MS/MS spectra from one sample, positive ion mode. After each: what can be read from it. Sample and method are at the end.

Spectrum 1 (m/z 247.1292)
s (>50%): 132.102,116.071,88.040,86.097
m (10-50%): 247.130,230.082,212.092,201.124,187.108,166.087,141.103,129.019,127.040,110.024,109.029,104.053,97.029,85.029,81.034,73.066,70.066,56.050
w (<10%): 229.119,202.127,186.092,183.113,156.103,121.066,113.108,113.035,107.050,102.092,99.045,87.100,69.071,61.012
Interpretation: Level 3: C10H18N2O5 | [M+H]+ | aspartylleucine or isomer | CC(C)CC(NC(=O)C(N)CC(=O)O)C(=O)O. Belongs to Organic acids and derivatives > Carboxylic acids and derivatives. Observed at 203 s.
Peak assignments: 56.050 C3H6N+; 69.071 C5H9+; 70.066 C4H8N+; 86.097 C5H12N+; 88.040 C3H6NO2+; 110.024 C5H4NO2+; 113.108 C6H13N2+; 116.071 C5H10NO2+; 132.102 C6H14NO2+; 141.103 C7H13N2O+; 156.103 C8H14NO2+ loss of C2H5NO3; 166.087 C9H12NO2+ loss of CH7NO3; 183.113 C9H15N2O2+ loss of CH2O2 + H2O; 187.108 C8H15N2O3+ loss of C2H4O2; 201.124 C9H17N2O3+ loss of CH2O2; 212.092 C10H14NO4+ loss of H2O + NH3; 229.119 C10H17N2O4+ loss of H2O; 247.130 C10H19N2O5+ (precursor)

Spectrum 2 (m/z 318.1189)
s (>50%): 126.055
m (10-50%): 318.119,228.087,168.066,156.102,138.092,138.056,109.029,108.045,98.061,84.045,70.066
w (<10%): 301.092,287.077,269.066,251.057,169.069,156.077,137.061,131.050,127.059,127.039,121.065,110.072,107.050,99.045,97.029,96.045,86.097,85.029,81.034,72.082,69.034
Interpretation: Composition C13H20NO8+; not identified further. Estimated probability 0.97. Observed at 204 s.
Peak assignments: 69.034 C4H5O+; 70.066 C4H8N+; 72.082 C4H10N+; 81.034 C5H5O+; 84.045 C4H6NO+; 85.029 C4H5O2+; 86.097 C5H12N+; 96.045 C5H6NO+; 97.029 C5H5O2+; 98.061 C5H8NO+; 99.045 C5H7O2+; 107.050 C7H7O+; 108.045 C6H6NO+; 109.029 C6H5O2+; 121.065 C8H9O+; 126.055 C6H8NO2+; 127.039 C6H7O3+; 131.050 C9H7O+; 137.061 C8H9O2+; 138.056 C7H8NO2+; 138.092 C8H12NO+; 156.102 C8H14NO2+; 168.066 C8H10NO3+; 228.087 C10H14NO5+ loss of C3H6O3; 251.057 C12H11O6+ loss of CH9NO2; 287.077 C12H15O8+ loss of CH5N; 318.119 C13H20NO8+ (precursor)

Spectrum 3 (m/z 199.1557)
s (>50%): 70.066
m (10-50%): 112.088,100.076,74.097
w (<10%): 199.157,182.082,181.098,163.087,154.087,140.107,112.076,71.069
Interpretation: Composition C9H19N4O+; not identified further. Estimated probability 1.00. Observed at 206 s.
Peak assignments: 70.066 C4H8N+; 74.097 C4H12N+; 100.076 C5H10NO+ loss of C4H9N3; 112.076 C6H10NO+ loss of C3H9N3; 112.088 C5H10N3+ loss of C4H9NO; 140.107 C8H14NO+ loss of CH5N3; 199.157 C9H19N4O+ (precursor)

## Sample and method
Organism or sample type: Cyrtopodium glutiniferum
MS platform: Q Exactive Plus
Preparation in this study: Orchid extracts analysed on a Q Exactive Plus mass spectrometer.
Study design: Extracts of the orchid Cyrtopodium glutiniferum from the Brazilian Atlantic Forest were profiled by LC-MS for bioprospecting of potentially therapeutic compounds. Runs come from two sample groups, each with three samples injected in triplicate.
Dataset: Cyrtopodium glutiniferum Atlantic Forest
